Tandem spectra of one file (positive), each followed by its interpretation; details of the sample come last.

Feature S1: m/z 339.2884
95.085 15 C7H11+
97.101 9 C7H13+
109.101 34 C8H13+
111.081 8 C7H11O+
111.117 6 C8H15+
121.101 11 C9H13+
123.117 20 C9H15+
127.112 5 C8H15O+
135.117 9 C10H15+
137.097 6 C9H13O+
137.133 10 C10H17+
139.112 6 C9H15O+
149.060 33
149.133 18 C11H17+
151.148 28 C11H19+
155.106 4 C9H15O2+
163.148 14 C12H19+
165.164 4 C12H21+
167.143 4 C11H19O+
177.165 5 C13H21+
179.143 7 C12H19O+
181.159 4 C12H21O+
189.091 8
189.128 7
191.180 14 C14H23+
217.123 57
267.138 7
275.274 7 C20H35+ loss of CH2O2 + H2O
285.258 7 C21H33+ loss of 3 H2O
303.268 22 C21H35O+ loss of 2 H2O
321.188 6
321.279 100 C21H37O2+ loss of H2O
339.289 63 C21H39O3+ (precursor)
What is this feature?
Ion formula C21H39O3+; adduct and structure open. (p = 0.96). Elutes at 938 s.
Chance of each structure for C21H38O3 [M+H]+: CCCC(C)C1CC2OC(C)(CC2C)C(C)C(C)CC(C)C(=O)O1, p=0.06; 3-hydroxy-2,2,8,14,16-pentamethylcyclohexadecane-1,5-dione, CC1CCCCCC(C)CC(C)C(=O)C(C)(C)C(O)CC(=O)CC1, p=0.06; not listed, p=0.88

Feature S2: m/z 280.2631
95.085 6 C7H11+
97.101 3 C7H13+
109.101 7 C8H13+
114.091 4 C6H12NO+
121.101 4 C9H13+
123.117 5 C9H15+
128.107 4 C7H14NO+
133.101 4 C10H13+
135.117 4 C10H15+
137.133 4 C10H17+
142.123 3 C8H16NO+
147.117 4 C11H15+
149.133 5 C11H17+
151.148 4 C11H19+
156.139 3 C9H18NO+
161.133 4
163.148 5 C12H19+
165.164 6 C12H21+
170.154 3 C10H20NO+
175.148 4
179.180 5 C13H23+
184.170 3 C11H22NO+ loss of C7H12
189.164 3
198.185 3 C12H24NO+ loss of C6H10
221.227 3 C16H29+ loss of C2H5NO
245.227 43 C18H29+ loss of H2O + NH3
263.237 64 C18H31O+ loss of NH3
280.264 100 C18H34NO+ (precursor)
Annotation?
Ion formula C18H34NO+; adduct and structure open. Likely class: Fatty Acyls. (p = 1.00). Elutes at 956 s.

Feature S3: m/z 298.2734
95.085 50 C7H11+
97.101 46 C7H13+
109.101 41 C8H13+
111.117 30 C8H15+
119.086 10 C9H11+
121.101 16 C9H13+
123.117 31 C9H15+
125.133 11 C9H17+
133.101 21 C10H13+
135.117 14 C10H15+
137.096 12 C9H13O+
137.133 27 C10H17+
141.128 18 C9H17O+
147.117 23 C11H15+
149.133 18 C11H17+
151.112 16 C10H15O+
151.148 10 C11H19+
155.143 68 C10H19O+
161.133 25 C12H17+
163.148 17 C12H19+
165.128 18
165.164 12 C12H21+
175.148 18
179.143 18
179.180 15 C13H23+
181.159 10 C12H21O+
189.164 12
193.159 12
207.175 9
235.243 20 C17H31+ loss of CH5NO2
245.227 97 C18H29+ loss of 2 H2O + NH3
253.253 51 C17H33O+ loss of CH3NO
263.237 100 C18H31O+ loss of H2O + NH3
280.264 32 C18H34NO+ loss of H2O
281.248 78 C18H33O2+ loss of NH3
298.275 42 C18H36NO2+ (precursor)
What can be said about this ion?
Ion formula C18H36NO2+; adduct and structure open. Likely class: Fatty Acyls. (p = 1.00). Elutes at 983 s.
Chance of each structure for C18H35NO2 [M+H]+: CCCCCCCCCC(=O)CCCCCCCC(N)=O (in silico), p=0.13; 10-oxooctadecanamide, CCCCCCCCC(=O)CCCCCCCCC(N)=O, p=0.03; not listed, p=0.84

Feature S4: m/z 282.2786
95.085 9 C7H11+
97.065 3 C6H9O+
97.101 12 C7H13+
100.076 6 C5H10NO+
107.086 3 C8H11+
109.101 8 C8H13+
111.080 5 C7H11O+
111.117 10 C8H15+
114.091 10 C6H12NO+
121.101 7 C9H13+
123.117 4 C9H15+
125.096 5 C8H13O+
125.133 3 C9H17+
128.107 9 C7H14NO+
135.117 11 C10H15+
137.133 3 C10H17+
139.112 4 C9H15O+
142.123 6 C8H16NO+
149.133 11 C11H17+
151.148 3 C11H19+
153.128 3 C10H17O+
156.139 5 C9H18NO+
163.148 7
165.164 3 C12H21+
167.143 3 C11H19O+
170.154 4 C10H20NO+
177.164 5
181.159 2 C12H21O+
184.170 4 C11H22NO+ loss of C7H14
191.180 4
198.186 4 C12H24NO+ loss of C6H12
212.201 4 C13H26NO+ loss of C5H10
226.217 3 C14H28NO+ loss of C4H8
247.243 35 C18H31+ loss of H2O + NH3
265.253 31 C18H33O+ loss of NH3
282.280 100 C18H36NO+ (precursor)
What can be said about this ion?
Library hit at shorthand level: FA 18:1 amide | C18H35NO | [M+H]+. (fatty acid amide). Elutes at 984 s.

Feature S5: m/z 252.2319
95.085 11 C7H11+
97.101 4 C7H13+
100.076 3 C5H10NO+
107.086 2 C8H11+
109.101 9 C8H13+
111.117 2 C8H15+
114.091 5 C6H12NO+
119.086 3 C9H11+
121.101 7 C9H13+
123.117 8 C9H15+
125.096 3 C8H13O+
128.107 5 C7H14NO+
133.102 5 C10H13+
135.117 8 C10H15+
137.133 9 C10H17+
139.112 3 C9H15O+
142.123 5 C8H16NO+
147.117 6
149.133 4 C11H17+
151.148 7 C11H19+
156.139 5 C9H18NO+ loss of C7H12
161.133 6
170.154 4 C10H20NO+ loss of C6H10
175.149 3 C13H19+ loss of C3H11NO
191.180 3 C14H23+ loss of C2H7NO
193.196 5 C14H25+ loss of C2H5NO
217.196 50 C16H25+ loss of H2O + NH3
235.206 57 C16H27O+ loss of NH3
252.233 100 C16H30NO+ (precursor)
What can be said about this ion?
Ion formula C16H30NO+; adduct and structure open. Likely class: Fatty Acyls. (p = 0.98). Elutes at 1002 s.

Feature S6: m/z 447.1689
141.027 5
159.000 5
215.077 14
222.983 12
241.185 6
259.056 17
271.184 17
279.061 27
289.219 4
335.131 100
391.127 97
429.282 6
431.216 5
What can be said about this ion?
Unassigned. Elutes at 1010 s.

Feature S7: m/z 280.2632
95.086 15 C7H11+
97.101 7 C7H13+
100.076 4 C5H10NO+
109.101 16 C8H13+
111.117 4 C8H15+
114.092 8 C6H12NO+
119.086 4 C9H11+
121.101 8 C9H13+
123.117 12 C9H15+
128.107 8 C7H14NO+
133.102 8 C10H13+
135.117 9 C10H15+
137.133 7 C10H17+
142.123 6 C8H16NO+
147.117 8 C11H15+
149.133 9 C11H17+
151.149 8 C11H19+
156.139 5 C9H18NO+
161.133 9
163.149 8 C12H19+
165.164 10 C12H21+
170.154 4 C10H20NO+
175.149 8
179.180 10 C13H23+
184.170 5 C11H22NO+ loss of C7H12
189.164 6
198.186 4 C12H24NO+ loss of C6H10
219.211 4 C16H27+ loss of C2H7NO
221.227 6 C16H29+ loss of C2H5NO
245.227 68 C18H29+ loss of H2O + NH3
263.238 85 C18H31O+ loss of NH3
280.264 100 C18H34NO+ (precursor)
What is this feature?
Ion formula C18H34NO+; adduct and structure open. (p = 0.97). Elutes at 1017 s.

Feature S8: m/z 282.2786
95.085 7 C7H11+
97.065 3 C6H9O+
97.101 12 C7H13+
100.076 5 C5H10NO+
107.086 3 C8H11+
109.101 7 C8H13+
111.081 5 C7H11O+
111.117 9 C8H15+
114.091 10 C6H12NO+
121.101 6 C9H13+
123.117 4 C9H15+
125.096 5 C8H13O+
125.133 3 C9H17+
128.107 8 C7H14NO+
135.117 10 C10H15+
137.133 3 C10H17+
139.112 4 C9H15O+
142.123 6 C8H16NO+
149.133 10 C11H17+
151.148 3 C11H19+
153.128 3 C10H17O+
156.139 4 C9H18NO+
163.148 7
165.164 2 C12H21+
167.144 3 C11H19O+
170.154 4 C10H20NO+
177.164 4
181.159 2 C12H21O+
184.170 4 C11H22NO+ loss of C7H14
191.180 4
198.186 4 C12H24NO+ loss of C6H12
212.201 4 C13H26NO+ loss of C5H10
226.217 3 C14H28NO+ loss of C4H8
247.243 34 C18H31+ loss of H2O + NH3
265.253 31 C18H33O+ loss of NH3
282.280 100 C18H36NO+ (precursor)
What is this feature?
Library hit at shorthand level: FA 18:1 amide | C18H35NO | [M+H]+. (fatty acid amide). Elutes at 1051 s.

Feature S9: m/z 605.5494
93.070 16 C7H9+
95.085 100 C7H11+
97.101 43 C7H13+
107.085 15 C8H11+
109.101 56 C8H13+
111.117 20 C8H15+
121.101 38 C9H13+
123.116 22 C9H15+
134.110 6
135.117 28 C10H15+
137.133 10 C10H17+
149.133 18 C11H17+
158.070 7
163.148 8 C12H19+
165.165 8
193.827 5
236.016 6
247.240 8
251.127 5
265.252 18 C18H33O+
305.883 5
316.371 6
340.010 4
357.875 6
413.772 6
474.972 6
497.940 6
520.268 7
605.551 29 C39H73O4+ (precursor)
Annotation?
Ion formula C39H73O4+; adduct and structure open. Likely class: Glycerolipids. (p = 1.00). Elutes at 1057 s.

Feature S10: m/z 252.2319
95.085 10 C7H11+
97.101 4 C7H13+
100.076 3 C5H10NO+
109.101 10 C8H13+
114.091 6 C6H12NO+
121.101 6 C9H13+
123.117 9 C9H15+
128.107 6 C7H14NO+
133.102 6 C10H13+
135.117 8 C10H15+
137.133 10 C10H17+
139.112 3 C9H15O+
142.123 6 C8H16NO+
147.117 7
149.133 4 C11H17+
151.148 9 C11H19+
156.139 5 C9H18NO+ loss of C7H12
161.133 7
170.154 4 C10H20NO+ loss of C6H10
175.148 4 C13H19+ loss of C3H11NO
191.180 3 C14H23+ loss of C2H7NO
193.196 6 C14H25+ loss of C2H5NO
217.196 59 C16H25+ loss of H2O + NH3
235.206 70 C16H27O+ loss of NH3
252.233 100 C16H30NO+ (precursor)
Annotation?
Ion formula C16H30NO+; adduct and structure open. Likely class: Fatty Acyls. (p = 0.98). Elutes at 1060 s.

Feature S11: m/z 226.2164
95.085 3 C7H11+
97.065 1 C6H9O+
97.101 3 C7H13+
100.076 2 C5H10NO+
107.086 1 C8H11+
109.101 4 C8H13+
111.081 3 C7H11O+
111.117 3 C8H15+
114.091 4 C6H12NO+
121.101 3 C9H13+
123.117 2 C9H15+
125.096 2 C8H13O+
128.107 4 C7H14NO+ loss of C7H14
135.117 5
139.112 2 C9H15O+ loss of C5H13N
142.123 3 C8H16NO+ loss of C6H12
149.133 2 C11H17+ loss of C3H11NO
153.128 2 C10H17O+ loss of C4H11N
156.139 2 C9H18NO+ loss of C5H10
170.154 2 C10H20NO+ loss of C4H8
191.180 26 C14H23+ loss of H2O + NH3
209.190 23 C14H25O+ loss of NH3
226.217 100 C14H28NO+ (precursor)
Identity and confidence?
Ion formula C14H28NO+; adduct and structure open. Likely class: Fatty Acyls. (p = 0.92). Elutes at 1063 s.

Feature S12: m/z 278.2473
95.085 13 C7H11+
107.085 4 C8H11+
109.101 13 C8H13+
121.101 6 C9H13+
123.117 12 C9H15+
124.112 4 C8H14N+
128.107 4 C7H14NO+
135.117 8 C10H15+
137.133 9 C10H17+
138.092 4 C8H12NO+
147.117 5 C11H15+
149.133 9 C11H17+
151.148 4 C11H19+
152.107 5 C9H14NO+
159.117 4
161.133 4 C12H17+
163.148 11 C12H19+
173.133 6
177.164 7 C13H21+
187.148 5
233.227 3 C17H29+ loss of CH3NO
243.211 33 C18H27+ loss of H2O + NH3
261.221 84 C18H29O+ loss of NH3
278.248 100 C18H32NO+ (precursor)
Best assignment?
Ion formula C18H32NO+; adduct and structure open. (p = 0.99). Elutes at 1090 s.

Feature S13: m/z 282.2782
95.085 7 C7H11+
97.065 3 C6H9O+
97.101 12 C7H13+
100.076 5 C5H10NO+
107.086 3 C8H11+
109.101 7 C8H13+
111.081 4 C7H11O+
111.117 8 C8H15+
114.091 9 C6H12NO+
121.101 6 C9H13+
123.117 4 C9H15+
125.096 4 C8H13O+
125.133 3 C9H17+
128.107 8 C7H14NO+
135.117 10 C10H15+
137.133 3 C10H17+
139.112 4 C9H15O+
142.123 6 C8H16NO+
149.133 10 C11H17+
151.148 3 C11H19+
153.128 3 C10H17O+
156.139 5 C9H18NO+
163.148 7
165.164 2 C12H21+
167.143 2 C11H19O+
170.154 4 C10H20NO+
177.164 5
181.159 2 C12H21O+
184.170 3 C11H22NO+ loss of C7H14
191.180 4
198.186 4 C12H24NO+ loss of C6H12
212.201 4 C13H26NO+ loss of C5H10
226.217 3 C14H28NO+ loss of C4H8
247.243 34 C18H31+ loss of H2O + NH3
265.253 29 C18H33O+ loss of NH3
282.280 100 C18H36NO+ (precursor)
Annotation?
[M+H]+ of FA 18:1 amide, C18H35NO; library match, given at the level the spectrum supports. Double-bond position and branching are not determined. (fatty acid amide). Elutes at 1120 s.

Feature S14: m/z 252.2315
95.085 1 C7H11+
109.101 2 C8H13+
121.101 1 C9H13+
123.116 1 C9H15+
133.101 1 C10H13+
135.117 1 C10H15+
137.133 1 C10H17+
147.117 1
149.134 1
151.149 1 C11H19+
161.133 1
191.179 1 C14H23+ loss of C2H7NO
193.195 5 C14H25+ loss of C2H5NO
217.195 14 C16H25+ loss of H2O + NH3
235.206 18 C16H27O+ loss of NH3
252.233 100 C16H30NO+ (precursor)
Best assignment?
Ion formula C16H30NO+; adduct and structure open. Likely class: Fatty Acyls. (p = 0.98). Elutes at 1130 s.

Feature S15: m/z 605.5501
93.069 11 C7H9+
95.085 72 C7H11+
97.101 35 C7H13+
107.085 9 C8H11+
109.101 54 C8H13+
111.117 21 C8H15+
121.101 34 C9H13+
123.117 26 C9H15+
135.117 29 C10H15+
137.132 7 C10H17+
149.133 11 C11H17+
151.148 5 C11H19+
153.130 4
158.152 3
163.148 8 C12H19+
165.165 6
167.144 5 C11H19O+
204.077 4
247.242 10 C18H31+
254.817 4
265.253 20 C18H33O+
267.268 7 C18H35O+
279.101 4
280.252 4
295.702 4
315.674 3
414.721 4
439.858 4
461.259 7
605.551 100 C39H73O4+ (precursor)
Annotation?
Ion formula C39H73O4+; adduct and structure open. Likely class: Glycerolipids. (p = 1.00). Elutes at 1134 s.

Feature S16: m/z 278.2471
95.085 14 C7H11+
107.086 4 C8H11+
109.101 15 C8H13+
121.101 7 C9H13+
123.117 17 C9H15+
128.107 4 C7H14NO+
133.102 4 C10H13+
135.117 10 C10H15+
137.133 10 C10H17+
142.123 4 C8H16NO+
147.117 5 C11H15+
149.133 11 C11H17+
151.149 5 C11H19+
156.139 4 C9H18NO+
159.117 4
161.133 5 C12H17+
163.148 12 C12H19+
173.133 7
177.164 9 C13H21+
187.149 6
233.227 5 C17H29+ loss of CH3NO
243.211 37 C18H27+ loss of H2O + NH3
261.222 100 C18H29O+ loss of NH3
278.248 92 C18H32NO+ (precursor)
What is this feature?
Ion formula C18H32NO+; adduct and structure open. (p = 0.98). Elutes at 1153 s.

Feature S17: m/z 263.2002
95.085 2 C7H11+
97.101 3 C7H13+
107.086 1 C8H11+
109.101 2 C8H13+
121.101 3 C9H13+
122.105 2
123.117 5 C9H15+
133.064 1 C9H9O+
135.081 9 C9H11O+
135.117 4 C10H15+
136.121 4
147.081 2 C10H11O+
147.117 1 C11H15+
149.096 5 C10H13O+
149.133 2 C11H17+
150.136 3
151.076 10 C9H11O2+
160.121 1
161.097 5 C11H13O+
161.132 1 C12H17+
163.112 1 C11H15O+
163.149 1 C12H19+
164.151 1
165.091 12 C10H13O2+ loss of C7H14
174.137 1
175.112 20 C12H15O+ loss of C5H12O
177.128 1 C12H17O+ loss of C5H10O
179.107 6 C11H15O2+ loss of C6H12
189.128 4 C13H17O+ loss of C4H10O
193.123 1 C12H17O2+ loss of C5H10
203.144 1 C14H19O+ loss of C3H8O
207.139 1 C13H19O2+ loss of C4H8
244.214 6
245.190 5 C17H25O+ loss of H2O
245.230 3
263.201 100 C17H27O2+ (precursor)
What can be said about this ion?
Ion formula C17H27O2+; adduct and structure open. (p = 0.99). Elutes at 1175 s.

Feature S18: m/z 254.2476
95.086 5 C7H11+
97.065 3 C6H9O+
97.101 9 C7H13+
100.076 5 C5H10NO+
107.086 3 C8H11+
109.101 6 C8H13+
111.081 4 C7H11O+
111.117 5 C8H15+
114.092 9 C6H12NO+
121.102 6 C9H13+
123.117 5 C9H15+
125.096 4 C8H13O+
125.133 2 C9H17+
128.107 7 C7H14NO+
135.117 10 C10H15+
137.133 4 C10H17+
139.112 4 C9H15O+
142.123 6 C8H16NO+
149.133 10
153.128 3 C10H17O+
156.139 4 C9H18NO+ loss of C7H14
163.149 7
167.144 2 C11H19O+ loss of C5H13N
170.154 3 C10H20NO+ loss of C6H12
177.164 2 C13H21+ loss of C3H11NO
181.159 2 C12H21O+ loss of C4H11N
184.170 3 C11H22NO+ loss of C5H10
198.186 3 C12H24NO+ loss of C4H8
219.212 36 C16H27+ loss of H2O + NH3
237.222 30 C16H29O+ loss of NH3
254.248 100 C16H32NO+ (precursor)
What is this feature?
Likely formula C16H31NO ([M+H]+, ion C16H32NO+). Likely class: Fatty Acyls. (p = 0.91). Elutes at 1177 s.

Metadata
Species: Homo sapiens
Mass spectrometer: LTQ Orbitrap Velos
Method: lipidomics, positive mode
Time: 12 hours
Material: Calu-3 2B4 cells
Treatment: MERS-CoV delta16 mutant infection
Dataset: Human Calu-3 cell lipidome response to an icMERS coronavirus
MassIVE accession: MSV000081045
